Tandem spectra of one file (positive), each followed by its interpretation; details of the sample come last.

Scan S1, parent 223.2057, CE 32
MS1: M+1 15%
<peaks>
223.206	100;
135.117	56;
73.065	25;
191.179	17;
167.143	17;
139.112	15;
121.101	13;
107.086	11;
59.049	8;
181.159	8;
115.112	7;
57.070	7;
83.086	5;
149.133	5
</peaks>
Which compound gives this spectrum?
The ion is C15H27O+. tR 13.4 min.
Fragment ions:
- 57.070 = C4H9+
- 59.049 = C3H7O+
- 73.065 = C4H9O+
- 83.086 = C6H11+
- 107.086 = C8H11+
- 115.112 = C7H15O+
- 121.101 = C9H13+
- 135.117 = C10H15+ loss of C5H12O
- 139.112 = C9H15O+ loss of C6H12
- 149.133 = C11H17+ loss of C4H10O
- 167.143 = C11H19O+ loss of C4H8
- 181.159 = C12H21O+ loss of C3H6
- 191.179 = C14H23+ loss of CH4O
- 223.206 = C15H27O+ (precursor)

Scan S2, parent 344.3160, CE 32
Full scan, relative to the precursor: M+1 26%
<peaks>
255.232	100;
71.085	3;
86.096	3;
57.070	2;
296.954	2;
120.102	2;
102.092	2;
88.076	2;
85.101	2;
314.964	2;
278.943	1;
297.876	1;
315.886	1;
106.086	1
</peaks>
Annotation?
The ion is C20H42NO3+. tR 14.0 min.
Fragment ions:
- 255.232 = C16H31O2+ loss of C4H11NO

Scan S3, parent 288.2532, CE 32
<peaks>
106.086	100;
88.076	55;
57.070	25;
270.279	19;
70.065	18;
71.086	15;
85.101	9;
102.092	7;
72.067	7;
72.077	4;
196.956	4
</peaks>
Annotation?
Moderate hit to Lauryl diethanolamide, CCCCCCCCCCCC(=O)N(CCO)CCO; C16H33NO3 as [M+H]+. The formula is firmer than the structure. Chain isomers are possible. Belongs to Fatty Acyls. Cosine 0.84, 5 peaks. tR 13.8 min.
Fragment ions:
- 57.070 = C4H9+
- 70.065 = C4H8N+
- 71.086 = C5H11+
- 88.076 = C4H10NO+
- 106.086 = C4H12NO2+

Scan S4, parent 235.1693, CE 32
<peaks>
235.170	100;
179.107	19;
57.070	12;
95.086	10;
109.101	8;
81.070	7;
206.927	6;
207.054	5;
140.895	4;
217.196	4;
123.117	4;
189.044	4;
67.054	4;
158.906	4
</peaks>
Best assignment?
The ion is C15H23O2+. Class: Prenol lipids. tR 14.5 min.
Fragment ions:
- 57.070 = C4H9+
- 67.054 = C5H7+
- 81.070 = C6H9+
- 95.086 = C7H11+
- 109.101 = C8H13+
- 123.117 = C9H15+
- 179.107 = C11H15O2+ loss of C4H8
- 235.170 = C15H23O2+ (precursor)

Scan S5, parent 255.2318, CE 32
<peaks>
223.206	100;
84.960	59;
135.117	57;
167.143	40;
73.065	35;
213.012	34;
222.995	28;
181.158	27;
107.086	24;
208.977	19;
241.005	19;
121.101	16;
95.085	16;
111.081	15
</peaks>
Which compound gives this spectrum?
The ion is C16H31O2+. tR 13.4 min.
Fragment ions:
- 73.065 = C4H9O+
- 95.085 = C7H11+
- 107.086 = C8H11+
- 111.081 = C7H11O+
- 121.101 = C9H13+
- 135.117 = C10H15+
- 167.143 = C11H19O+ loss of C5H12O
- 181.158 = C12H21O+ loss of C4H10O
- 223.206 = C15H27O+ loss of CH4O

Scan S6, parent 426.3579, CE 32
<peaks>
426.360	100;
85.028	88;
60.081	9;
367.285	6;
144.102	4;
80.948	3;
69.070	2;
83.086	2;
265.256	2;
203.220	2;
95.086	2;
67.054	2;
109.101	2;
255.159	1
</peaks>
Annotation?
The ion is C25H48NO4+. Class: Fatty Acyls. tR 14.6 min.
Fragment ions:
- 60.081 = C3H10N+
- 85.028 = C4H5O2+
- 144.102 = C7H14NO2+
- 367.285 = C22H39O4+ loss of C3H9N
- 426.360 = C25H48NO4+ (precursor)

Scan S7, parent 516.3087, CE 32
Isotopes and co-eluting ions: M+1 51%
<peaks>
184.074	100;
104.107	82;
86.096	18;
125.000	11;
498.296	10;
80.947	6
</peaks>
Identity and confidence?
Lipid: LPC 18:4 (C26H46NO7P, [M+H]+). tR 14.7 min.
Fragment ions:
- 86.096 = C5H12N+
- 104.107 = C5H14NO+
- 125.000 = C2H6O4P+
- 184.074 = C5H15NO4P+

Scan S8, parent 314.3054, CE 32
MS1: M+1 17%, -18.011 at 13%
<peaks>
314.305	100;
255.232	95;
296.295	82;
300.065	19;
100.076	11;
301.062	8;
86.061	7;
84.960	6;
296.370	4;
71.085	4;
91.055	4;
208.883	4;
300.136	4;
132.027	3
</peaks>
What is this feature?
The ion is C19H40NO2+. tR 13.7 min.
Fragment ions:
- 71.085 = C5H11+
- 86.061 = C4H8NO+
- 91.055 = C7H7+
- 100.076 = C5H10NO+
- 255.232 = C16H31O2+ loss of C3H9N
- 296.295 = C19H38NO+ loss of H2O
- 314.305 = C19H40NO2+ (precursor)

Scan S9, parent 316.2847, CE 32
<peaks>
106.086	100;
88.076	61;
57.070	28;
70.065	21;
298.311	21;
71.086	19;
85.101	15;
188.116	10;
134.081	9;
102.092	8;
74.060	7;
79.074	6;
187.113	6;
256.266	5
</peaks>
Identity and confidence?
The ion is C18H38NO3+. tR 14.4 min.
Fragment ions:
- 57.070 = C4H9+
- 70.065 = C4H8N+
- 71.086 = C5H11+
- 74.060 = C3H8NO+
- 85.101 = C6H13+
- 88.076 = C4H10NO+
- 102.092 = C5H12NO+
- 106.086 = C4H12NO2+
- 134.081 = C5H12NO3+
Ranked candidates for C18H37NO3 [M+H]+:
- N,N-bis(2-hydroxyethyl)tetradecanamide, CCCCCCCCCCCCCC(=O)N(CCO)CCO (0.25)
- other (0.75)

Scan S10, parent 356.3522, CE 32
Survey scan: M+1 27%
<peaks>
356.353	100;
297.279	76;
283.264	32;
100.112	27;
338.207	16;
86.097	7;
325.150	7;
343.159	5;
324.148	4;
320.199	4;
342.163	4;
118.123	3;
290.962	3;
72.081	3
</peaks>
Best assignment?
The ion is C22H46NO2+. tR 14.5 min.
Fragment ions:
- 72.081 = C4H10N+
- 86.097 = C5H12N+
- 100.112 = C6H14N+
- 118.123 = C6H16NO+
- 283.264 = C18H35O2+ loss of C4H11N
- 297.279 = C19H37O2+ loss of C3H9N
- 356.353 = C22H46NO2+ (precursor)
Ranked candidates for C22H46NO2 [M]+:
- 2-heptadecanoyloxyethyl(trimethyl)azanium, CCCCCCCCCCCCCCCCC(=O)OCC[N+](C)(C)C (0.06)
- CCCCCCCCCCCCCCCC(=O)OC(C)C[N+](C)(C)C (in silico) (0.05)
- 3-hexadecanoyloxypropyl(trimethyl)azanium, CCCCCCCCCCCCCCCC(=O)OCCC[N+](C)(C)C (0.04)
- other (0.85)

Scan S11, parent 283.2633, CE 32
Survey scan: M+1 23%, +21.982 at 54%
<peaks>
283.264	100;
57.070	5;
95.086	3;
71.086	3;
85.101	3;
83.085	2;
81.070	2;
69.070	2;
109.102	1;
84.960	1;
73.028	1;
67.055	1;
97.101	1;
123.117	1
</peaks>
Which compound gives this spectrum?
The ion is C18H35O2+. tR 14.5 min.
Fragment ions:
- 57.070 = C4H9+
- 67.055 = C5H7+
- 69.070 = C5H9+
- 71.086 = C5H11+
- 73.028 = C3H5O2+
- 81.070 = C6H9+
- 83.085 = C6H11+
- 85.101 = C6H13+
- 95.086 = C7H11+
- 97.101 = C7H13+
- 109.102 = C8H13+
- 123.117 = C9H15+
- 283.264 = C18H35O2+ (precursor)
Ranked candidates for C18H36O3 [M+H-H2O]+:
- 2-Hydroxyethyl palmitate, CCCCCCCCCCCCCCCC(=O)OCCO (0.28)
- other (0.72)

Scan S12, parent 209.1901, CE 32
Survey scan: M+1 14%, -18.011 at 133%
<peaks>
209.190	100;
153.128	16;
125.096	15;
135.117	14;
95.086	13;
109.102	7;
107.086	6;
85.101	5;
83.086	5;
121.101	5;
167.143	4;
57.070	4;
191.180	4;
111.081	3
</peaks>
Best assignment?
The ion is C14H25O+. tR 13.4 min.
Fragment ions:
- 57.070 = C4H9+
- 83.086 = C6H11+
- 85.101 = C6H13+
- 95.086 = C7H11+
- 107.086 = C8H11+
- 109.102 = C8H13+
- 111.081 = C7H11O+ loss of C7H14
- 121.101 = C9H13+ loss of C5H12O
- 125.096 = C8H13O+ loss of C6H12
- 135.117 = C10H15+ loss of C4H10O
- 153.128 = C10H17O+ loss of C4H8
- 167.143 = C11H19O+ loss of C3H6
- 191.180 = C14H23+ loss of H2O
- 209.190 = C14H25O+ (precursor)

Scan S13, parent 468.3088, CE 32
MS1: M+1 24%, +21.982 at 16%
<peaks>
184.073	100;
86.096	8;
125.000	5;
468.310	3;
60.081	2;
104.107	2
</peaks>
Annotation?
The ion is C22H47NO7P+. Class: Glycerophospholipids. tR 14.7 min.
Fragment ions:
- 86.096 = C5H12N+
- 125.000 = C2H6O4P+
- 184.073 = C5H15NO4P+
- 468.310 = C22H47NO7P+ (precursor)

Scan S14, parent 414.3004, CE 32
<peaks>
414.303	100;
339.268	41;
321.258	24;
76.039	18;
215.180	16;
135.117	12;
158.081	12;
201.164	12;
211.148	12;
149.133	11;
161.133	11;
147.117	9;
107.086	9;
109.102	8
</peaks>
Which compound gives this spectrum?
The ion is C26H40NO3+. Class: Steroids and steroid derivatives. May be an in-source fragment. tR 13.5 min.
Fragment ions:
- 76.039 = C2H6NO2+
- 107.086 = C8H11+
- 109.102 = C8H13+
- 135.117 = C10H15+
- 147.117 = C11H15+
- 149.133 = C11H17+
- 158.081 = C7H12NO3+
- 161.133 = C12H17+
- 201.164 = C15H21+
- 211.148 = C16H19+
- 215.180 = C16H23+
- 321.258 = C24H33+ loss of C2H7NO3
- 339.268 = C24H35O+ loss of C2H5NO2
- 414.303 = C26H40NO3+ (precursor)

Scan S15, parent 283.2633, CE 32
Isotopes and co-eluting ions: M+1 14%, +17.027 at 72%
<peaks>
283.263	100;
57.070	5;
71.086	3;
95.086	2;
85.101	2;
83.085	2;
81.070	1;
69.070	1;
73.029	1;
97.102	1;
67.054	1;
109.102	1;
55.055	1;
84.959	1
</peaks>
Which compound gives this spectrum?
The ion is C18H35O2+. tR 14.4 min.
Fragment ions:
- 55.055 = C4H7+
- 57.070 = C4H9+
- 67.054 = C5H7+
- 69.070 = C5H9+
- 71.086 = C5H11+
- 73.029 = C3H5O2+
- 81.070 = C6H9+
- 83.085 = C6H11+
- 85.101 = C6H13+
- 95.086 = C7H11+
- 97.102 = C7H13+
- 109.102 = C8H13+
- 283.263 = C18H35O2+ (precursor)

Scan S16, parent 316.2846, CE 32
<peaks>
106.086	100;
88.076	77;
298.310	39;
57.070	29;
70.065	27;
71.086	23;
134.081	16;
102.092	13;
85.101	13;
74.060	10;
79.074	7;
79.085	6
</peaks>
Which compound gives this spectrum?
The ion is C18H38NO3+. tR 13.7 min.
Fragment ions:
- 57.070 = C4H9+
- 70.065 = C4H8N+
- 71.086 = C5H11+
- 74.060 = C3H8NO+
- 85.101 = C6H13+
- 88.076 = C4H10NO+
- 102.092 = C5H12NO+
- 106.086 = C4H12NO2+
- 134.081 = C5H12NO3+
Ranked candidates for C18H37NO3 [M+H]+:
- N,N-bis(2-hydroxyethyl)tetradecanamide, CCCCCCCCCCCCCC(=O)N(CCO)CCO (0.25)
- other (0.75)

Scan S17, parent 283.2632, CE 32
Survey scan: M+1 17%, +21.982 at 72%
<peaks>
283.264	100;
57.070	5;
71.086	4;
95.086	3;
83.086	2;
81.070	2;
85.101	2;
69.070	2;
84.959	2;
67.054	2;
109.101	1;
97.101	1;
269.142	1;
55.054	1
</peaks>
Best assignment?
The ion is C18H35O2+. May be an in-source fragment. tR 14.7 min.
Fragment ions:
- 55.054 = C4H7+
- 57.070 = C4H9+
- 67.054 = C5H7+
- 69.070 = C5H9+
- 71.086 = C5H11+
- 81.070 = C6H9+
- 83.086 = C6H11+
- 85.101 = C6H13+
- 95.086 = C7H11+
- 97.101 = C7H13+
- 109.101 = C8H13+
- 283.264 = C18H35O2+ (precursor)

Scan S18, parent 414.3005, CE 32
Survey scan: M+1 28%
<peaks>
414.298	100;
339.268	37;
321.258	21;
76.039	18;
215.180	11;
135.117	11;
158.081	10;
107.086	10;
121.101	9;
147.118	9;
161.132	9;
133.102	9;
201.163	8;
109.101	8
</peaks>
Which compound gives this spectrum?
The ion is C26H40NO3+. Class: Steroids and steroid derivatives. tR 13.6 min.
Fragment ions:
- 76.039 = C2H6NO2+
- 107.086 = C8H11+
- 109.101 = C8H13+
- 121.101 = C9H13+
- 133.102 = C10H13+
- 135.117 = C10H15+
- 147.118 = C11H15+
- 158.081 = C7H12NO3+
- 161.132 = C12H17+
- 215.180 = C16H23+
- 321.258 = C24H33+ loss of C2H7NO3
- 339.268 = C24H35O+ loss of C2H5NO2
- 414.298 = C26H40NO3+ (precursor)

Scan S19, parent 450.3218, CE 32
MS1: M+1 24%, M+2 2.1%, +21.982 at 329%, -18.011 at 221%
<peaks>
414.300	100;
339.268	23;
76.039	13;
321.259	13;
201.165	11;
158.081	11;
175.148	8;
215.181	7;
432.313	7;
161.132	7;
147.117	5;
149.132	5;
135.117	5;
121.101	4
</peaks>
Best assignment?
Putatively Glycoursodeoxycholic acid (C26H43NO5, [M+H]+): CC(CCC(=O)NCC(=O)O)C1CCC2C3C(O)CC4CC(O)CCC4(C)C3CCC12C Ambiguous: glycodeoxycholic acid (CC(CCC(=O)NCC(=O)O)C1CCC2C3CCC4CC(O)CCC4(C)C3CC(O)C12C) fits too. tR 14.1 min.
Fragment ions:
- 76.039 = C2H6NO2+
- 121.101 = C9H13+
- 135.117 = C10H15+
- 147.117 = C11H15+
- 149.132 = C11H17+
- 158.081 = C7H12NO3+
- 161.132 = C12H17+
- 175.148 = C13H19+
- 201.165 = C15H21+
- 321.259 = C24H33+
- 339.268 = C24H35O+
- 414.300 = C26H40NO3+ loss of 2 H2O
- 432.313 = C26H42NO4+ loss of H2O

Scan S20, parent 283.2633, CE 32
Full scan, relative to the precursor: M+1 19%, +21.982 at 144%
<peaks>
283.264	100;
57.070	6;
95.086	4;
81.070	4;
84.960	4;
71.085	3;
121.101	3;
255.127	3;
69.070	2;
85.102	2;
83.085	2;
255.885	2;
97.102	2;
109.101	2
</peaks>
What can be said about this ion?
The ion is C18H35O2+. Class: Fatty Acyls. May be an in-source fragment. tR 14.6 min.
Fragment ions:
- 57.070 = C4H9+
- 69.070 = C5H9+
- 71.085 = C5H11+
- 81.070 = C6H9+
- 83.085 = C6H11+
- 85.102 = C6H13+
- 95.086 = C7H11+
- 97.102 = C7H13+
- 109.101 = C8H13+
- 121.101 = C9H13+
- 283.264 = C18H35O2+ (precursor)

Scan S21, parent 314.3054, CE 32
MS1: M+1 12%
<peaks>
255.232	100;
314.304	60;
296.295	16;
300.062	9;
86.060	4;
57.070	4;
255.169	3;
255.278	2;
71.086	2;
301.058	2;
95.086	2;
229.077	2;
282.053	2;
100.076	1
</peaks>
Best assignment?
The ion is C19H40NO2+. tR 13.7 min.
Fragment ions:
- 86.060 = C4H8NO+
- 255.232 = C16H31O2+ loss of C3H9N
- 296.295 = C19H38NO+ loss of H2O
- 314.304 = C19H40NO2+ (precursor)

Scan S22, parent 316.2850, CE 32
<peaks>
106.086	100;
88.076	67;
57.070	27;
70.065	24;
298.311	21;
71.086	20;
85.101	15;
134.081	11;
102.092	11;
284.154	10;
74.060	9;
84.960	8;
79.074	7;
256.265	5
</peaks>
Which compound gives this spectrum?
The ion is C18H38NO3+. tR 14.2 min.
Fragment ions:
- 57.070 = C4H9+
- 70.065 = C4H8N+
- 71.086 = C5H11+
- 74.060 = C3H8NO+
- 85.101 = C6H13+
- 88.076 = C4H10NO+
- 102.092 = C5H12NO+
- 106.086 = C4H12NO2+
- 134.081 = C5H12NO3+
Ranked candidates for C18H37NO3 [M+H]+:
- N,N-bis(2-hydroxyethyl)tetradecanamide, CCCCCCCCCCCCCC(=O)N(CCO)CCO (0.25)
- other (0.75)

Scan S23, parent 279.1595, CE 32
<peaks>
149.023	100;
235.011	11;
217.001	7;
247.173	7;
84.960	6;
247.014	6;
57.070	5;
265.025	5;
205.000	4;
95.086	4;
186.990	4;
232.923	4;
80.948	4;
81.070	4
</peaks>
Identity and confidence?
C16H23O4+; most likely C16H22O4 as [M+H]+. No structure assigned. Class: Benzene and substituted derivatives. tR 14.6 min.
Fragment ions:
- 57.070 = C4H9+
- 95.086 = C7H11+
- 149.023 = C8H5O3+
Ranked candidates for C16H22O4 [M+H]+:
- Dibutyl phthalate, CCCCOC(=O)c1ccccc1C(=O)OCCCC (0.36)
- O=C1CCC2(CC1)OOC1(O2)C2CC3CC(C2)CC1C3 (0.11)
- Diisobutyl phthalate, CC(C)COC(=O)c1ccccc1C(=O)OCC(C)C (0.07)
- other (0.46)

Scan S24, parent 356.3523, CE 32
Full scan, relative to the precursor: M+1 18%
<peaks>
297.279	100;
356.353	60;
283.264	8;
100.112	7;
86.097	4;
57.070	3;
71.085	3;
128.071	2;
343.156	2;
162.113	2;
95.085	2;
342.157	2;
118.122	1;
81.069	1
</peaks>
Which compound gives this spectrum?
The ion is C22H46NO2+. tR 14.6 min.
Fragment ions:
- 100.112 = C6H14N+
- 283.264 = C18H35O2+ loss of C4H11N
- 297.279 = C19H37O2+ loss of C3H9N
- 356.353 = C22H46NO2+ (precursor)
Ranked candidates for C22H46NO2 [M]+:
- 2-heptadecanoyloxyethyl(trimethyl)azanium, CCCCCCCCCCCCCCCCC(=O)OCC[N+](C)(C)C (0.06)
- CCCCCCCCCCCCCCCC(=O)OC(C)C[N+](C)(C)C (in silico) (0.05)
- 3-hexadecanoyloxypropyl(trimethyl)azanium, CCCCCCCCCCCCCCCC(=O)OCCC[N+](C)(C)C (0.04)
- other (0.85)

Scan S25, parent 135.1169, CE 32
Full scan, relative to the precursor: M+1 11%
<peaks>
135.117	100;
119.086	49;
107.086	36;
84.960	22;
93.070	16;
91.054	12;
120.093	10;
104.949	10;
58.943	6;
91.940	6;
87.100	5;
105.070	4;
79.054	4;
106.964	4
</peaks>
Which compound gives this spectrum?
The ion is C10H15+. tR 13.4 min.
Fragment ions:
- 79.054 = C6H7+ loss of C4H8
- 91.054 = C7H7+ loss of C3H8
- 93.070 = C7H9+ loss of C3H6
- 105.070 = C8H9+ loss of C2H6
- 107.086 = C8H11+ loss of C2H4
- 119.086 = C9H11+ loss of CH4
- 120.093 = C9H12+•
- 135.117 = C10H15+ (precursor)

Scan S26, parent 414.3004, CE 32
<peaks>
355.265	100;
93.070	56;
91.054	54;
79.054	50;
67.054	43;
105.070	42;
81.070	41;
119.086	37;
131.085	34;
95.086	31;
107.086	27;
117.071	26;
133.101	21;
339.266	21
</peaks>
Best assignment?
The ion is C26H40NO3+. tR 14.2 min.
Fragment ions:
- 67.054 = C5H7+
- 79.054 = C6H7+
- 81.070 = C6H9+
- 91.054 = C7H7+
- 93.070 = C7H9+
- 95.086 = C7H11+
- 105.070 = C8H9+
- 107.086 = C8H11+
- 117.071 = C9H9+
- 119.086 = C9H11+
- 131.085 = C10H11+
- 133.101 = C10H13+
- 355.265 = C24H35O2+ loss of C2H5NO

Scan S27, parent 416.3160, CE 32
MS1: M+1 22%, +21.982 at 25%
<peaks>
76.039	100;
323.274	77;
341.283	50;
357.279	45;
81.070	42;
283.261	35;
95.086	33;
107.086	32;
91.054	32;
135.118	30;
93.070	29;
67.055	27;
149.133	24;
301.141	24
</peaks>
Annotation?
The ion is C26H42NO3+. Class: Steroids and steroid derivatives. tR 14.4 min.
Fragment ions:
- 67.055 = C5H7+
- 76.039 = C2H6NO2+
- 81.070 = C6H9+
- 91.054 = C7H7+
- 93.070 = C7H9+
- 95.086 = C7H11+
- 107.086 = C8H11+
- 135.118 = C10H15+
- 149.133 = C11H17+
- 323.274 = C24H35+ loss of C2H7NO3
- 341.283 = C24H37O+ loss of C2H5NO2
- 357.279 = C24H37O2+ loss of C2H5NO

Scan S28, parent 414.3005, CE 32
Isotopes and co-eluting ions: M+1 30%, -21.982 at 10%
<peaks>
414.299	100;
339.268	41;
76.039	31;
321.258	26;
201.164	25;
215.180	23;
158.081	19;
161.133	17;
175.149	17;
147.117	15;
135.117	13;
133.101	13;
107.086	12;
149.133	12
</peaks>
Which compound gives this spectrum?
The ion is C26H40NO3+. Class: Steroids and steroid derivatives. tR 14.1 min.
Fragment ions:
- 76.039 = C2H6NO2+
- 107.086 = C8H11+
- 133.101 = C10H13+
- 135.117 = C10H15+
- 147.117 = C11H15+
- 149.133 = C11H17+
- 158.081 = C7H12NO3+
- 161.133 = C12H17+
- 175.149 = C13H19+
- 201.164 = C15H21+
- 215.180 = C16H23+
- 321.258 = C24H33+ loss of C2H7NO3
- 339.268 = C24H35O+ loss of C2H5NO2
- 414.299 = C26H40NO3+ (precursor)

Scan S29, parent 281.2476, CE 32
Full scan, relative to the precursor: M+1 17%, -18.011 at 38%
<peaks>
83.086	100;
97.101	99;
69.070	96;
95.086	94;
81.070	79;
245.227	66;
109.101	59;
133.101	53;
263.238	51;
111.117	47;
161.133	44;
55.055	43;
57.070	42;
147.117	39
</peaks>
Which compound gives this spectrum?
The ion is C18H33O2+. Class: Fatty Acyls. tR 14.3 min.
Fragment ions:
- 55.055 = C4H7+
- 57.070 = C4H9+
- 69.070 = C5H9+
- 81.070 = C6H9+
- 83.086 = C6H11+
- 95.086 = C7H11+
- 97.101 = C7H13+
- 109.101 = C8H13+
- 111.117 = C8H15+
- 133.101 = C10H13+
- 147.117 = C11H15+
- 245.227 = C18H29+ loss of 2 H2O
- 263.238 = C18H31O+ loss of H2O

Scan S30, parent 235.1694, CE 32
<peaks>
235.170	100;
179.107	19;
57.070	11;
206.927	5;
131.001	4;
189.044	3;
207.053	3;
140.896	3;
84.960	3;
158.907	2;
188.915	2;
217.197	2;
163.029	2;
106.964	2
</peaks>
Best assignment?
The ion is C15H23O2+. tR 14.3 min.
Fragment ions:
- 57.070 = C4H9+
- 179.107 = C11H15O2+ loss of C4H8
- 235.170 = C15H23O2+ (precursor)
Ranked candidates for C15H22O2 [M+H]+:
- Petasol, C=C(C)C1CC2(C)C(=CC1=O)CCC(O)C2C (0.22)
- 3,5-Ditert-butyl-4-hydroxybenzaldehyde, CC(C)(C)c1cc(C=O)cc(C(C)(C)C)c1O (0.11)
- 3,5-Di-tert-butylsalicylaldehyde, CC(C)(C)c1cc(C=O)c(O)c(C(C)(C)C)c1 (0.04)
- other (0.63)

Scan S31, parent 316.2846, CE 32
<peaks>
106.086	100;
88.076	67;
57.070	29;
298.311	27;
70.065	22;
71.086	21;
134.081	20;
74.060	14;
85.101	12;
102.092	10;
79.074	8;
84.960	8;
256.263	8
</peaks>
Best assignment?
The ion is C18H38NO3+. tR 13.9 min.
Fragment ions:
- 57.070 = C4H9+
- 70.065 = C4H8N+
- 71.086 = C5H11+
- 74.060 = C3H8NO+
- 85.101 = C6H13+
- 88.076 = C4H10NO+
- 102.092 = C5H12NO+
- 106.086 = C4H12NO2+
- 134.081 = C5H12NO3+
- 256.263 = C16H34NO+ loss of C2H4O2
Ranked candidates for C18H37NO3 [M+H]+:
- N,N-bis(2-hydroxyethyl)tetradecanamide, CCCCCCCCCCCCCC(=O)N(CCO)CCO (0.25)
- other (0.75)

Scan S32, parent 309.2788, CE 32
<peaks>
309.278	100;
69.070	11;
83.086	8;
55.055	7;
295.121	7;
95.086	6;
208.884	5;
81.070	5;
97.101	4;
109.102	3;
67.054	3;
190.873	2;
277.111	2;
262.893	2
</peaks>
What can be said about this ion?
The ion is C20H37O2+. tR 14.6 min.
Fragment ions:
- 55.055 = C4H7+
- 67.054 = C5H7+
- 69.070 = C5H9+
- 81.070 = C6H9+
- 83.086 = C6H11+
- 95.086 = C7H11+
- 97.101 = C7H13+
- 109.102 = C8H13+
- 309.278 = C20H37O2+ (precursor)

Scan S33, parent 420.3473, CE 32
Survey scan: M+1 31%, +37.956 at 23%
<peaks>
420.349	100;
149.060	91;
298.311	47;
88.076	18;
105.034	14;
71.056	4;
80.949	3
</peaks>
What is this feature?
C26H46NO3+; most likely C26H45NO3 as [M+H]+. No structure assigned. tR 14.5 min.
Fragment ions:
- 88.076 = C4H10NO+
- 105.034 = C7H5O+
- 149.060 = C9H9O2+
- 298.311 = C19H40NO+
- 420.349 = C26H46NO3+ (precursor)
Ranked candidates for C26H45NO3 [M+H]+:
- CCCCCCCCCCCCCCCN(CCO)CCOC(=O)c1ccccc1 (in silico) (0.23)
- other (0.77)

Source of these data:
Species: Homo sapiens
MS platform: Thermo Q Exactive HF-X Orbitrap
Preparation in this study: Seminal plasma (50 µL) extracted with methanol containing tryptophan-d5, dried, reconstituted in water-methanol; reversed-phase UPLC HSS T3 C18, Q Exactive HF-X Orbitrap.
Material: NIST SRM 1950 blood plasma
Run type: standard
This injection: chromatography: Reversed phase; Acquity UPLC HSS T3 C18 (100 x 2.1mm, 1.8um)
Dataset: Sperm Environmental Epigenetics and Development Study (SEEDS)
